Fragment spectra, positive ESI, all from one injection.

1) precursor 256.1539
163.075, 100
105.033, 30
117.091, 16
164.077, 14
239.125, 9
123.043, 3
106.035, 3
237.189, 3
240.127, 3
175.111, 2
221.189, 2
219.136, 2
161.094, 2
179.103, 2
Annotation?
Likely formula C13H18O4 ([M+NH4]+, ion C13H22NO4+). (p = 0.96). tR 4.1 min.
Possible structures for C13H18O4 [M+NH4]+ (probability): 1-(2-hydroxypropoxy)propan-2-yl benzoate, CC(O)COCC(C)OC(=O)c1ccccc1: 28% | 1-(1-hydroxypropan-2-yloxy)propan-2-yl benzoate, CC(CO)OCC(C)OC(=O)c1ccccc1: 9% | 2-(2-hydroxypropoxy)propyl benzoate, CC(O)COC(C)COC(=O)c1ccccc1: 7% | 2-(1-hydroxypropan-2-yloxy)propyl benzoate, CC(CO)OC(C)COC(=O)c1ccccc1: 3% | not listed: 53%
Peaks: 239.125 C13H19O4+ (NH3 lost) | 163.075 C10H11O2+ (C3H11NO2 lost) | 117.091 C6H13O2+ (C7H9NO2 lost) | 105.033 C7H5O+ (C6H17NO3 lost)

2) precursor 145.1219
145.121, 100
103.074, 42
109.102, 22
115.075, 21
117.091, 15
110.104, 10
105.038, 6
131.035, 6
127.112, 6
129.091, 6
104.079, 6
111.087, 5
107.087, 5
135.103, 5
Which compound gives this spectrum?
Likely formula C8H16O2 ([M+H]+, ion C8H17O2+). Class: Fatty Acyls. (p = 0.96). tR 4.3 min.
Possible structures for C8H16O2 [M+H]+ (probability): Valproic acid, CCCC(CCC)C(=O)O: 19% | octanoate, CCCCCCCC(=O)O: 10% | Methyl heptanoate, CCCCCCC(=O)OC: 7% | 2-Ethylhexanoic acid, CCCCC(CC)C(=O)O: 5% | 2-Methylheptanoic acid, CCCCCC(C)C(=O)O: 5% | not listed: 54%
Peaks: 145.121 C8H17O2+ precursor | 129.091 C7H13O2+ (CH4 lost) | 127.112 C8H15O+ (H2O lost) | 117.091 C6H13O2+ (C2H4 lost) | 115.075 C6H11O2+ (C2H6 lost) | 109.102 C8H13+ (2 H2O lost) | 103.074 C5H11O2+ (C3H6 lost)

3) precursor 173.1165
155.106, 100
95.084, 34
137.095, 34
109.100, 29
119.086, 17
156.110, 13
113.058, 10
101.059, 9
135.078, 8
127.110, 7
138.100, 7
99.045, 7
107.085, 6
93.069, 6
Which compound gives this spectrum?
Likely formula C9H16O3 ([M+H]+, ion C9H17O3+). (p = 0.93). tR 3.7 min.
Possible structures for C9H16O3 [M+H]+ (probability): 4-oxononanoic acid, CCCCCC(=O)CCC(=O)O: 20% | 6-(2-hydroxybutyl)oxan-2-one, CCC(O)CC1CCCC(=O)O1: 6% | not listed: 74%
Peaks: 155.106 C9H15O2+ (H2O lost) | 137.095 C9H13O+ (2 H2O lost) | 127.110 C8H15O+ (CH2O2 lost) | 119.086 C9H11+ (3 H2O lost) | 113.058 C6H9O2+ (C3H8O lost) | 109.100 C8H13+ (CH2O2 + H2O lost) | 107.085 C8H11+ (CH6O3 lost) | 101.059 C5H9O2+ (C4H8O lost) | 99.045 C5H7O2+ (C4H10O lost) | 95.084 C7H11+ (C2H6O3 lost) | 93.069 C7H9+ (C2H8O3 lost)

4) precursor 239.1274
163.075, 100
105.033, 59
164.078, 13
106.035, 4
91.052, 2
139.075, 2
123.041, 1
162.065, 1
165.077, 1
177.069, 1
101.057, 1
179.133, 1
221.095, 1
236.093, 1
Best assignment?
Likely formula C13H18O4 ([M+H]+, ion C13H19O4+). Class: Benzene and substituted derivatives. (p = 1.00). tR 3.9 min.
Possible structures for C13H18O4 [M+H]+ (probability): 1-(2-hydroxypropoxy)propan-2-yl benzoate, CC(O)COCC(C)OC(=O)c1ccccc1: 30% | 3-(3-hydroxypropoxy)propyl benzoate, O=C(OCCCOCCCO)c1ccccc1: 12% | 2-(2-hydroxypropoxy)propyl benzoate, CC(O)COC(C)COC(=O)c1ccccc1: 6% | 1-(1-hydroxypropan-2-yloxy)propan-2-yl benzoate, CC(CO)OCC(C)OC(=O)c1ccccc1: 6% | 2-(1-hydroxypropan-2-yloxy)propyl benzoate, CC(CO)OC(C)COC(=O)c1ccccc1: 3% | not listed: 43%
Peaks: 163.075 C10H11O2+ (C3H8O2 lost) | 105.033 C7H5O+ (C6H14O3 lost)

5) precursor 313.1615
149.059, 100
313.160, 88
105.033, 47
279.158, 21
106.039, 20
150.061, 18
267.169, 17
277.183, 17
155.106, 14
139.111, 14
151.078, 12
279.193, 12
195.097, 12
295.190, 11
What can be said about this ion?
Likely formula C14H26O6 ([M+Na]+, ion C14H26NaO6+). Another ion of the same compound would help confirm this. (p = 0.93). tR 3.4 min.
Peaks: 313.160 C14H26NaO6+ precursor | 195.097 C9H16NaO3+ (C5H10O3 lost) | 155.106 C9H15O2+ (C5H11NaO4 lost) | 149.059 C9H9O2+ (C5H17NaO4 lost) | 139.111 C9H15O+ (C5H11NaO5 lost) | 105.033 C7H5O+

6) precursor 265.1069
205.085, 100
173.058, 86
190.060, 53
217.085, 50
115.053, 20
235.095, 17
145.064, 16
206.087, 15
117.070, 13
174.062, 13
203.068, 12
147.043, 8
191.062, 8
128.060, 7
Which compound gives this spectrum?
Ion formula C14H17O5+; adduct and structure open. (p = 1.00). tR 3.6 min.
Peaks: 235.095 C13H15O4+ (CH2O lost) | 217.085 C13H13O3+ (CH4O2 lost) | 205.085 C12H13O3+ (C2H4O2 lost) | 203.068 C12H11O3+ (C2H6O2 lost) | 173.058 C11H9O2+ (C3H8O3 lost) | 147.043 C9H7O2+ (C5H10O3 lost) | 145.064 C10H9O+ (C4H8O4 lost) | 117.070 C9H9+ (C5H8O5 lost) | 115.053 C9H7+ (C5H10O5 lost)

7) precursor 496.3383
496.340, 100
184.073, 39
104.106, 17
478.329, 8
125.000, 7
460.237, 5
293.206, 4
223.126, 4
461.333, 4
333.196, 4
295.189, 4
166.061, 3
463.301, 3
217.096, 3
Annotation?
Ion formula C24H51NO7P+; adduct and structure open. (p = 1.00). tR 5.8 min.
Peaks: 496.340 C24H51NO7P+ precursor | 478.329 C24H49NO6P+ (H2O lost) | 217.096 C10H18O3P+ | 166.061 C5H13NO3P+ | 125.000 C2H6O4P+ | 104.106 C5H14NO+

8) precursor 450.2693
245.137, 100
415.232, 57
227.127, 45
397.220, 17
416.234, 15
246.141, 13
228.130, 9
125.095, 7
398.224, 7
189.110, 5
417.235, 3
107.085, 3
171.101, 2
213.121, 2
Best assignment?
Ion formula probably C21H40NO9+. tR 4.2 min.
Peaks: 415.232 C21H35O8+ (H2O + NH3 lost) | 397.220 C21H33O7+ (2 H2O + NH3 lost) | 245.137 C12H21O5+ | 227.127 C12H19O4+ | 189.110 C9H17O4+ | 125.095 C8H13O+

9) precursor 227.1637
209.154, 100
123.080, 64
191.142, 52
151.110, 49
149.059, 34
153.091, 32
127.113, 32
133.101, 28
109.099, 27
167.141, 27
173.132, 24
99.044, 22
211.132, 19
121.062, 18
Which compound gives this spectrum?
Likely formula C13H22O3 ([M+H]+, ion C13H23O3+). (p = 0.90). tR 4.2 min.
Peaks: 211.132 C12H19O3+ (CH4 lost) | 209.154 C13H21O2+ (H2O lost) | 191.142 C13H19O+ (2 H2O lost) | 173.132 C13H17+ (3 H2O lost) | 167.141 C11H19O+ (C2H4O2 lost) | 153.091 C9H13O2+ (C4H10O lost) | 151.110 C10H15O+ (C3H8O2 lost) | 133.101 C10H13+ (C3H10O3 lost) | 127.113 C8H15O+ (C5H8O2 lost) | 123.080 C8H11O+ (C5H12O2 lost) | 109.099 C8H13+ (C5H10O3 lost) | 99.044 C5H7O2+ (C8H16O lost)

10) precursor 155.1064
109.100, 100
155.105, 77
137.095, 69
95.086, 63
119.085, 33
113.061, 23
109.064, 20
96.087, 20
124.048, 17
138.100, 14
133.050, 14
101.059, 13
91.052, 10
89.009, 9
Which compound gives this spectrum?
Ion formula C9H15O2+; adduct and structure open. (p = 1.00). tR 3.7 min.
Peaks: 155.105 C9H15O2+ precursor | 137.095 C9H13O+ (H2O lost) | 119.085 C9H11+ (2 H2O lost) | 109.100 C8H13+ (CH2O2 lost) | 109.064 C7H9O+ (C2H6O lost) | 101.059 C5H9O2+ (C4H6 lost) | 95.086 C7H11+ (C2H4O2 lost) | 91.052 C7H7+ (C2H8O2 lost)

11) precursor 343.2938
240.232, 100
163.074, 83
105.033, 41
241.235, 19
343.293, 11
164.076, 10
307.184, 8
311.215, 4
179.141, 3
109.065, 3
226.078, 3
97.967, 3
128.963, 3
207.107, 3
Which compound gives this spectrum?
Ion formula C19H39N2O3+; adduct and structure open. (p = 1.00). tR 4.6 min.
Peaks: 343.293 C19H39N2O3+ precursor | 240.232 C15H30NO+ (C4H9NO2 lost) | 163.074 C10H11O2+ (C9H28N2O lost) | 105.033 C7H5O+

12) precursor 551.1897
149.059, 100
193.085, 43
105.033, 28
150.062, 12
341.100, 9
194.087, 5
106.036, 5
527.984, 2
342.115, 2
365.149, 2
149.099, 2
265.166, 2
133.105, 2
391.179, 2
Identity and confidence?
Likely formula C30H30O10 ([M+H]+, ion C30H31O10+). Class: Benzene and substituted derivatives. (p = 0.95). tR 6.0 min.
Possible structures for C30H30O10 [M+H]+ (probability): O=C(OCCOCCOC(=O)c1ccccc1C(=O)OCCOCCOC(=O)c1ccccc1)c1ccccc1 (in silico): 22% | not listed: 78%
Peaks: 341.100 C19H17O6+ | 193.085 C11H13O3+ | 149.059 C9H9O2+ | 105.033 C7H5O+

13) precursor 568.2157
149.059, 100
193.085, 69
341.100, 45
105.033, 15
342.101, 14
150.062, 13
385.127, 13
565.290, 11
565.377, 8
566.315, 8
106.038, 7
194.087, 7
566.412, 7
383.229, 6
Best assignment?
Likely formula C30H30O10 ([M+NH4]+, ion C30H34NO10+). (p = 0.92). tR 6.0 min.
Possible structures for C30H30O10 [M+NH4]+ (probability): O=C(OCCOCCOC(=O)c1ccc(C(=O)OCCOCCOC(=O)c2ccccc2)cc1)c1ccccc1 (in silico): 13% | O=C(OCCOCCOC(=O)c1ccccc1C(=O)OCCOCCOC(=O)c1ccccc1)c1ccccc1 (in silico): 7% | not listed: 80%
Peaks: 385.127 C21H21O7+ (C9H13NO3 lost) | 341.100 C19H17O6+ | 193.085 C11H13O3+ | 149.059 C9H9O2+ | 105.033 C7H5O+

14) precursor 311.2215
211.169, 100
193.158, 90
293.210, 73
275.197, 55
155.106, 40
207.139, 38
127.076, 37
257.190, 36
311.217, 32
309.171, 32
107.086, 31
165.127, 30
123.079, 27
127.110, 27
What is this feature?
Ion formula C18H31O4+; adduct and structure open. (p = 0.99). tR 3.7 min.
Peaks: 311.217 C18H31O4+ precursor | 293.210 C18H29O3+ (H2O lost) | 275.197 C18H27O2+ (2 H2O lost) | 257.190 C18H25O+ (3 H2O lost) | 211.169 C13H23O2+ (C5H8O2 lost) | 207.139 C13H19O2+ (C5H12O2 lost) | 193.158 C13H21O+ (C5H10O3 lost) | 165.127 C11H17O+ (C7H14O3 lost) | 155.106 C9H15O2+ (C9H16O2 lost) | 127.110 C8H15O+ (C10H16O3 lost) | 127.076 C7H11O2+ (C11H20O2 lost) | 123.079 C8H11O+ (C10H20O3 lost) | 107.086 C8H11+

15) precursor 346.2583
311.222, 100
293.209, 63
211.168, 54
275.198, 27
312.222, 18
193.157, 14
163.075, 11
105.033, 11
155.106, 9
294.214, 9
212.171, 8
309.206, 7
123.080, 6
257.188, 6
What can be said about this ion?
Likely formula C18H32O5 ([M+NH4]+, ion C18H36NO5+). (p = 0.96). tR 3.8 min.
Peaks: 311.222 C18H31O4+ (H2O + NH3 lost) | 293.209 C18H29O3+ (2 H2O + NH3 lost) | 275.198 C18H27O2+ (H9NO3 lost) | 257.188 C18H25O+ (H11NO4 lost) | 211.168 C13H23O2+ (C5H13NO3 lost) | 163.075 C10H11O2+ (C8H25NO3 lost) | 155.106 C9H15O2+ (C9H21NO3 lost) | 123.080 C8H11O+ | 105.033 C7H5O+

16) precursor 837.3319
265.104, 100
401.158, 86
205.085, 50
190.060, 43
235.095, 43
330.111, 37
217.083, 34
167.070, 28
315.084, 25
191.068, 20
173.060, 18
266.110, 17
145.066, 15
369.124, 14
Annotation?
Ion formula C44H53O16+; adduct and structure open. (p = 1.00). tR 3.0 min.
Peaks: 369.124 C28H17O+ | 315.084 C17H15O6+ | 265.104 C14H17O5+ | 235.095 C13H15O4+ | 217.083 C13H13O3+ | 205.085 C12H13O3+ | 191.068 C11H11O3+ | 173.060 C11H9O2+ | 167.070 C9H11O3+ | 145.066 C10H9O+

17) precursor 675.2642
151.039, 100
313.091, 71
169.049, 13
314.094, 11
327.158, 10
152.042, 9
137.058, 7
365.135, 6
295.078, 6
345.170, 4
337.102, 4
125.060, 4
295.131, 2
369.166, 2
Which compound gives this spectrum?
Likely formula C34H42O14 ([M+H]+, ion C34H43O14+). (p = 0.98). tR 3.5 min.
Possible structures for C34H42O14 [M+H]+ (probability): COc1cc(CC(CO)C(CO)Cc2ccc(OC3OC(COC(=O)c4ccc(O)c(OC)c4)C(O)C(O)C3O)c(OC)c2)ccc1O: 48% | not listed: 52%
Peaks: 327.158 C20H23O4+ | 313.091 C14H17O8+ | 295.078 C14H15O7+ | 169.049 C8H9O4+ | 151.039 C8H7O3+ | 137.058 C8H9O2+

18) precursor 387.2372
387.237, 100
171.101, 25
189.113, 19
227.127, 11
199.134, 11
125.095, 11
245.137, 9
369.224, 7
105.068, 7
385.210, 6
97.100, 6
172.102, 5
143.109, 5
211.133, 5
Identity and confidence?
Ion formula C20H35O7+; adduct and structure open. Another ion of the same compound would help confirm this. (p = 0.97). tR 4.1 min.
Peaks: 387.237 C20H35O7+ precursor | 369.224 C20H33O6+ (H2O lost) | 245.137 C12H21O5+ (C8H14O2 lost) | 227.127 C12H19O4+ (C8H16O3 lost) | 211.133 C12H19O3+ (C8H16O4 lost) | 189.113 C9H17O4+ (C11H18O3 lost) | 171.101 C9H15O3+ | 125.095 C8H13O+ | 105.068 C8H9+ | 97.100 C7H13+

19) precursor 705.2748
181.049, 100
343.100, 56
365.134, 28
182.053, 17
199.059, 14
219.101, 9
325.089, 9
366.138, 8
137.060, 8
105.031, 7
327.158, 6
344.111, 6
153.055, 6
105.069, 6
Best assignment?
Likely formula C35H44O15 ([M+H]+, ion C35H45O15+). (p = 0.93). tR 3.4 min.
Possible structures for C35H44O15 [M+H]+ (probability): COc1cc(CC(CO)C(CO)Cc2ccc(OC3OC(COC(=O)c4cc(OC)c(O)c(OC)c4)C(O)C(O)C3O)c(OC)c2)ccc1O (in silico): 16% | not listed: 84%
Peaks: 343.100 C15H19O9+ | 327.158 C20H23O4+ | 325.089 C15H17O8+ | 219.101 C13H15O3+ | 199.059 C9H11O5+ | 181.049 C9H9O4+ | 153.055 C8H9O3+ | 137.060 C8H9O2+ | 105.069 C8H9+ | 105.031 C7H5O+

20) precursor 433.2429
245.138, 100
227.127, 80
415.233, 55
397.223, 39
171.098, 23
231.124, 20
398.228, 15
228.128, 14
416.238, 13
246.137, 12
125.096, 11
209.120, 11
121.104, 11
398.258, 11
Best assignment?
Ion formula probably C21H37O9+. tR 4.3 min.
Peaks: 415.233 C21H35O8+ (H2O lost) | 397.223 C21H33O7+ (2 H2O lost) | 245.138 C12H21O5+ (C9H16O4 lost) | 231.124 C11H19O5+ | 227.127 C12H19O4+ | 125.096 C8H13O+

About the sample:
Organism or sample type: Homo sapiens
Mass spectrometer: maXis
Study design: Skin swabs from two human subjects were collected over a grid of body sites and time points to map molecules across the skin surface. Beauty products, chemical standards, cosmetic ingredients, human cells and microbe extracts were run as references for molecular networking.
Material: skin swab
Dataset: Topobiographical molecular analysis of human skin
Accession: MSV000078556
